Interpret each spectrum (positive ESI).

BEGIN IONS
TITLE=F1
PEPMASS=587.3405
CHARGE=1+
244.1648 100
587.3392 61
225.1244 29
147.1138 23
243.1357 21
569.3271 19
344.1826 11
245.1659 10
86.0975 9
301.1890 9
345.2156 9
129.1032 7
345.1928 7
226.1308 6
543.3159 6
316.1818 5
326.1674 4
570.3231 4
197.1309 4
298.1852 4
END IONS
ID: Ion C26H47N6O9+, likely [M+H]+ of C26H46N6O9; structure open. Class: Polypeptides. RT = 2.8 min.
Peaks: 86.0975 C5H12N+ | 129.1032 C6H13N2O+ | 147.1138 C6H15N2O2+ | 225.1244 C11H17N2O3+ | 301.1890 C13H25N4O4+ | 316.1818 C21H22N3+ | 326.1674 C10H24N5O7+ | 344.1826 C15H26N3O6+ | 345.1928 C17H29O7+ | 345.2156 C15H29N4O5+ | 543.3159 C24H43N6O8+ loss of C2H4O | 587.3392 C26H47N6O9+ (precursor)
Candidates for C26H46N6O9 [M+H]+, with the chance of each: CCC(C)C(NC(=O)C(N)CCC(=O)O)C(=O)NC(C(=O)N1CCCC1C(=O)NC(CCCCN)C(=O)O)C(C)O (in silico): 0.13 | CC(C)CC(NC(=O)C(N)CCC(=O)O)C(=O)NC(C(=O)N1CCCC1C(=O)NC(CCCCN)C(=O)O)C(C)O (in silico): 0.04 | not listed: 0.83

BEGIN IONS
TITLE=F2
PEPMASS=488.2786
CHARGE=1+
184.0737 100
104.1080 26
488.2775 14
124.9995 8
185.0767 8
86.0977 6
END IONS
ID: Level 3: LPC 16:4 | C24H42NO7P | [M+H]+. Double-bond position and branching are not determined. RT = 5.8 min.
Peaks: 86.0977 C5H12N+ | 104.1080 C5H14NO+ | 124.9995 C2H6O4P+ | 184.0737 C5H15NO4P+ | 488.2775 C24H43NO7P+ (precursor)

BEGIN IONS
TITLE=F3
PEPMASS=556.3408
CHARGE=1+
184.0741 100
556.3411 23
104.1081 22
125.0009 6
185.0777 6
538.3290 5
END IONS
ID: lysophosphatidylcholine; LPC 21:5; C29H50NO7P; [M+H]+. The chain is known only by its carbons and double bonds. RT = 6.8 min.
Peaks: 104.1081 C5H14NO+ | 125.0009 C2H6O4P+ | 184.0741 C5H15NO4P+ | 538.3290 C29H49NO6P+ loss of H2O | 556.3411 C29H51NO7P+ (precursor)

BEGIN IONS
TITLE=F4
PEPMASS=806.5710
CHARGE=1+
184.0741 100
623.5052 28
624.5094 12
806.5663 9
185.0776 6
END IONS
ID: Level 3: PC 38:6 | C46H80NO8P | [M+H]+. RT = 9.2 min.
Peaks: 184.0741 C5H15NO4P+ | 806.5663 C46H81NO8P+ (precursor)

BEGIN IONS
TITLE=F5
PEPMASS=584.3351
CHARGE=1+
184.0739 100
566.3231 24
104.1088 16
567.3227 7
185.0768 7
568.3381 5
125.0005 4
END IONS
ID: Ion C30H51NO8P+, likely [M+H]+ of C30H50NO8P; structure open. Class: Glycerophospholipids. RT = 6.1 min.
Peaks: 125.0005 C2H6O4P+ | 184.0739 C5H15NO4P+

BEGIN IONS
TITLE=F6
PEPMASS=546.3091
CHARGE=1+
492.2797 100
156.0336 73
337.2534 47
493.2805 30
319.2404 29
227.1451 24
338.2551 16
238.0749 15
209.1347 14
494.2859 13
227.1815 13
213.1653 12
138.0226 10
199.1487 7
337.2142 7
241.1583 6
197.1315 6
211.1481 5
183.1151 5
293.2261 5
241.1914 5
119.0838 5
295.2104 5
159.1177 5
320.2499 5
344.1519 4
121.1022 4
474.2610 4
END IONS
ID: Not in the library, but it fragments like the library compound (CC(CCC(=O)NC(CS(=O)(=O)O)C(=O)O)C1CCC2C3C(O)CC4CC(O)CCC4(C)C3CC(O)C12C) offset by -13.9793 = +H2 -O. 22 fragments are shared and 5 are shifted. Likely C27H47NO8S, observed as [M+H]+. Most simply a carbonyl reduced to CH2, position undetermined. Treat the relationship as a lead only. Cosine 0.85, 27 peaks. RT = 4.8 min.
Peaks: 156.0336 C3H10NO4S+ | 159.1177 C12H15+ | 199.1487 C15H19+ | 211.1481 C16H19+ | 213.1653 C16H21+ | 227.1451 C16H19O+ | 227.1815 C17H23+ | 238.0749 C8H16NO5S+ | 295.2104 C18H31OS+ | 337.2534 C24H33O+ | 492.2797 C27H42NO5S+ loss of 3 H2O

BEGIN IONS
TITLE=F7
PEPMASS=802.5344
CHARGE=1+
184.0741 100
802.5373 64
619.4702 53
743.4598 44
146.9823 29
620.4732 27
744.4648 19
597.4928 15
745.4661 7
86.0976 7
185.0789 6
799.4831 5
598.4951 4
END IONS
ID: The ion is C44H78NNaO8P+. Class: Glycerophospholipids. RT = 8.8 min.
Peaks: 86.0976 C5H12N+ | 146.9823 C2H5NaO4P+ | 597.4928 C39H65O4+ | 802.5373 C44H78NNaO8P+ (precursor)

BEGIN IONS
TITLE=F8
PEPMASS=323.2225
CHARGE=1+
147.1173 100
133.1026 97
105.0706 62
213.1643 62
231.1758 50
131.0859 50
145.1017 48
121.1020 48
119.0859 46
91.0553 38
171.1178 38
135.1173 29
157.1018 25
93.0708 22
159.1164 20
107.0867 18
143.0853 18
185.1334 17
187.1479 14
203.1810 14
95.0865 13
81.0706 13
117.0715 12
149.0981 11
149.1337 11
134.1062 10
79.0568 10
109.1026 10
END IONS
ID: The ion is C19H31O4+. RT = 6.8 min.
Peaks: 81.0706 C6H9+ | 91.0553 C7H7+ | 93.0708 C7H9+ | 95.0865 C7H11+ | 105.0706 C8H9+ | 107.0867 C8H11+ | 109.1026 C8H13+ | 119.0859 C9H11+ | 121.1020 C9H13+ | 131.0859 C10H11+ | 133.1026 C10H13+ | 135.1173 C10H15+ | 143.0853 C11H11+ | 145.1017 C11H13+ | 147.1173 C11H15+ | 149.1337 C11H17+ | 157.1018 C12H13+ | 171.1178 C13H15+ | 203.1810 C15H23+ | 213.1643 C16H21+ | 231.1758 C16H23O+ loss of C3H8O3

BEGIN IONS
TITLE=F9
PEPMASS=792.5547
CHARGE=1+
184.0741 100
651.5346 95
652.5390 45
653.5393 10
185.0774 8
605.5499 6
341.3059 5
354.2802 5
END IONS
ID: The ion is C45H79NO8P+. Class: Glycerophospholipids. RT = 10.0 min.
Peaks: 184.0741 C5H15NO4P+ | 341.3059 C21H41O3+

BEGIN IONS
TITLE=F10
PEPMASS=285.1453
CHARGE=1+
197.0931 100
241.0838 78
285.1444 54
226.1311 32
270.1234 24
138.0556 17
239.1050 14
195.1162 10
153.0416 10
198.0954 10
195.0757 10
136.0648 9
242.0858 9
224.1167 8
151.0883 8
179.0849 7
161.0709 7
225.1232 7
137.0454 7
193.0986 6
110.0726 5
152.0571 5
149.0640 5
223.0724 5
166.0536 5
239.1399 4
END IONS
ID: Best structure, with high confidence: Palythene, CC=CNC1=C(OC)C(=NCC(=O)O)CC(O)(CO)C1 (C13H20N2O5, [M+H]+). Class: Carboxylic acids and derivatives. RT = 0.5 min.
Peaks: 137.0454 C4H9O5+ | 138.0556 C7H8NO2+ | 151.0883 C8H11N2O+ | 152.0571 C4H10NO5+ | 193.0986 C10H13N2O2+ loss of C3H8O3 | 197.0931 C9H13N2O3+ loss of C4H8O2 | 223.0724 C10H11N2O4+ loss of C3H10O | 239.1050 C11H15N2O4+ loss of C2H6O | 239.1399 C12H19N2O3+ loss of CH2O2 | 241.0838 C10H13N2O5+ loss of C3H8 | 270.1234 C12H18N2O5+• | 285.1444 C13H21N2O5+ (precursor)
Candidates for C13H20N2O5 [M+H]+, with the chance of each: Palythene, CC=CNC1=C(OC)C(=NCC(=O)O)CC(O)(CO)C1: 0.93 | not listed: 0.07

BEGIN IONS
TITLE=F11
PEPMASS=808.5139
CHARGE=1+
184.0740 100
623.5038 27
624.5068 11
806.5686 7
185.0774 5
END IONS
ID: Ion C44H75NO10P+, likely [M+H]+ of C44H74NO10P; structure open. Class: Glycerophospholipids. RT = 9.1 min.
Peaks: 184.0740 C5H15NO4P+

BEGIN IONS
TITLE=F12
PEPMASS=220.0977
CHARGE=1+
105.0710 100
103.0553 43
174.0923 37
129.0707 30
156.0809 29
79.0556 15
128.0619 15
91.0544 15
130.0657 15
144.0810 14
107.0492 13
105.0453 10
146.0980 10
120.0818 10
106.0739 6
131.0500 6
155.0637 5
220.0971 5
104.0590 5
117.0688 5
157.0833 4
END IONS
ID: The ion is C12H14NO3+. Class: Carboxylic acids and derivatives. RT = 3.6 min.
Peaks: 79.0556 C6H7+ | 91.0544 C7H7+ | 103.0553 C8H7+ | 105.0710 C8H9+ | 107.0492 C7H7O+ | 120.0818 C8H10N+ | 128.0619 C10H8+• | 129.0707 C10H9+ loss of C2H5NO3 | 130.0657 C9H8N+ loss of C3H6O3 | 131.0500 C9H7O+ loss of C3H7NO2 | 144.0810 C10H10N+ loss of C2H4O3 | 146.0980 C10H12N+ loss of C2H2O3 | 156.0809 C11H10N+ loss of CH2O2 + H2O | 174.0923 C11H12NO+ loss of CH2O2 | 220.0971 C12H14NO3+ (precursor)

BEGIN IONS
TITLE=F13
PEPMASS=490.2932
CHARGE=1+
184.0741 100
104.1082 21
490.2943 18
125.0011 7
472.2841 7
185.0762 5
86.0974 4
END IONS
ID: [M+H]+ of LPC 16:3, C24H44NO7P (rule-based lipid annotation). Double-bond position and branching are not determined. RT = 6.0 min.
Peaks: 86.0974 C5H12N+ | 104.1082 C5H14NO+ | 125.0011 C2H6O4P+ | 184.0741 C5H15NO4P+ | 472.2841 C24H43NO6P+ loss of H2O | 490.2943 C24H45NO7P+ (precursor)

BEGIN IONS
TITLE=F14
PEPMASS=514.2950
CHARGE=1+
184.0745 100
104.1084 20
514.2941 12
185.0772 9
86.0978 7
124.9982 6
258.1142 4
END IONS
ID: Fragments are those of a lysophosphatidylcholine. Mass fits LPC 18:5, C26H44NO7P, as [M+H]+. The chain is known only by its carbons and double bonds. RT = 6.1 min.
Peaks: 86.0978 C5H12N+ | 104.1084 C5H14NO+ | 184.0745 C5H15NO4P+ | 258.1142 C15H16NO3+ | 514.2941 C26H45NO7P+ (precursor)

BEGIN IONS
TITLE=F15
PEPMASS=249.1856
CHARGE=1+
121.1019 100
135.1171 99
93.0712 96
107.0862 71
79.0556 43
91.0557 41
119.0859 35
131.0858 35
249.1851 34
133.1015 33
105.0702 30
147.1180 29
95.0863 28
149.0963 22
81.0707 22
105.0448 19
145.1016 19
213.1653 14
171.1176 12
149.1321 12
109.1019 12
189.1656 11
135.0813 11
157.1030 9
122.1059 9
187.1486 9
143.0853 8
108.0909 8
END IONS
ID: The ion is C16H25O2+. RT = 7.2 min.
Peaks: 79.0556 C6H7+ | 81.0707 C6H9+ | 93.0712 C7H9+ | 95.0863 C7H11+ | 105.0702 C8H9+ | 107.0862 C8H11+ | 109.1019 C8H13+ | 119.0859 C9H11+ | 121.1019 C9H13+ | 131.0858 C10H11+ | 133.1015 C10H13+ | 135.0813 C9H11O+ | 135.1171 C10H15+ | 145.1016 C11H13+ | 147.1180 C11H15+ | 149.0963 C10H13O+ | 171.1176 C13H15+ loss of C3H10O2 | 187.1486 C14H19+ loss of C2H6O2 | 189.1656 C14H21+ loss of C2H4O2 | 213.1653 C16H21+ loss of 2 H2O | 249.1851 C16H25O2+ (precursor)

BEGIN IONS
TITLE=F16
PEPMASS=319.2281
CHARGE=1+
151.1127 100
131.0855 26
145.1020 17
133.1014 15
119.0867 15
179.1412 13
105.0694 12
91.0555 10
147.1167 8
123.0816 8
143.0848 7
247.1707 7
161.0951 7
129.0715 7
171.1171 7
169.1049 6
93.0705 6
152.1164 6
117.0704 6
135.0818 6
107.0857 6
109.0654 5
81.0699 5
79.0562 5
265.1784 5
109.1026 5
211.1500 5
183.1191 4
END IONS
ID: The ion is C20H31O3+. RT = 7.1 min.
Peaks: 81.0699 C6H9+ | 91.0555 C7H7+ | 93.0705 C7H9+ | 107.0857 C8H11+ | 109.0654 C7H9O+ | 109.1026 C8H13+ | 117.0704 C9H9+ | 119.0867 C9H11+ | 123.0816 C8H11O+ | 129.0715 C10H9+ | 131.0855 C10H11+ | 133.1014 C10H13+ | 135.0818 C9H11O+ | 145.1020 C11H13+ | 147.1167 C11H15+ | 151.1127 C10H15O+ | 171.1171 C13H15+ | 247.1707 C16H23O2+ loss of C4H8O

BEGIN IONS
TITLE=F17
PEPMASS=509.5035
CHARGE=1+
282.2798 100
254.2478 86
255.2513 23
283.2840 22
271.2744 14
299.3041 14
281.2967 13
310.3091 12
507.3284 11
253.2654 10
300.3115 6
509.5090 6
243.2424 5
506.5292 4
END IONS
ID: Ion C32H65N2O2+, likely [M+H]+ of C32H64N2O2; structure open. Class: Fatty Acyls. RT = 11.2 min.
Peaks: 253.2654 C16H33N2+ | 254.2478 C16H32NO+ | 271.2744 C16H35N2O+ | 281.2967 C18H37N2+ | 282.2798 C18H36NO+ | 509.5090 C32H65N2O2+ (precursor)
Candidates for C32H64N2O2 [M+H]+, with the chance of each: N-[2-(tetradecanoylamino)ethyl]hexadecanamide, CCCCCCCCCCCCCCCC(=O)NCCNC(=O)CCCCCCCCCCCCC: 0.50 | not listed: 0.50

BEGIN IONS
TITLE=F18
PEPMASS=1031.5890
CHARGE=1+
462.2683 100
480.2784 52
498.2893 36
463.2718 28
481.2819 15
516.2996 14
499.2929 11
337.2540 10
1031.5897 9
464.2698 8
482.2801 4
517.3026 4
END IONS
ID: The ion is C52H91N2O14S2+. Class: Steroids and steroid derivatives. RT = 4.9 min

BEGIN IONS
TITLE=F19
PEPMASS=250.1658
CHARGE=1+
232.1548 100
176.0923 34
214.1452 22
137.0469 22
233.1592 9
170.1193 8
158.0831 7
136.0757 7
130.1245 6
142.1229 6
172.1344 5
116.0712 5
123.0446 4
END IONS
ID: Ion C11H24NO5+, likely [M+H]+ of C11H23NO5; structure open. Class: Organooxygen compounds. RT = 0.4 min.
Peaks: 116.0712 C5H10NO2+ | 123.0446 C7H7O2+ | 136.0757 C8H10NO+ | 142.1229 C8H16NO+ | 170.1193 C9H16NO2+ loss of C2H8O3 | 172.1344 C9H18NO2+ loss of C2H6O3 | 176.0923 C7H14NO4+ loss of C4H10O | 214.1452 C11H20NO3+ loss of 2 H2O | 232.1548 C11H22NO4+ loss of H2O
Candidates for C11H23NO5 [M+H]+, with the chance of each: 3,4,5,6-tetrahydroxy-2-(pentylamino)hexanal, CCCCCNC(C=O)C(O)C(O)C(O)CO: 0.17 | CC(C)CCNC(C=O)C(O)C(O)C(O)CO (in silico): 0.06 | CC(C)CCNCC1OC(O)(CO)C(O)C1O: 0.04 | not listed: 0.73

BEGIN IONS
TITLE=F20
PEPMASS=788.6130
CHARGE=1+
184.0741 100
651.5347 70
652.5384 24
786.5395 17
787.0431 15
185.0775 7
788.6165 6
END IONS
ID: Ion C44H87NO8P+, likely [M+H]+ of C44H86NO8P; structure open. Class: Glycerophospholipids. RT = 10.1 min.
Peaks: 184.0741 C5H15NO4P+ | 788.6165 C44H87NO8P+ (precursor)

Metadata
Source given for the study: food metagenome
Instrument: maXis
Method: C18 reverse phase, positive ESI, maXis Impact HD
Material: food
Extract: ethanol-water
Data set: GFOP - Food - Plate1-26;28
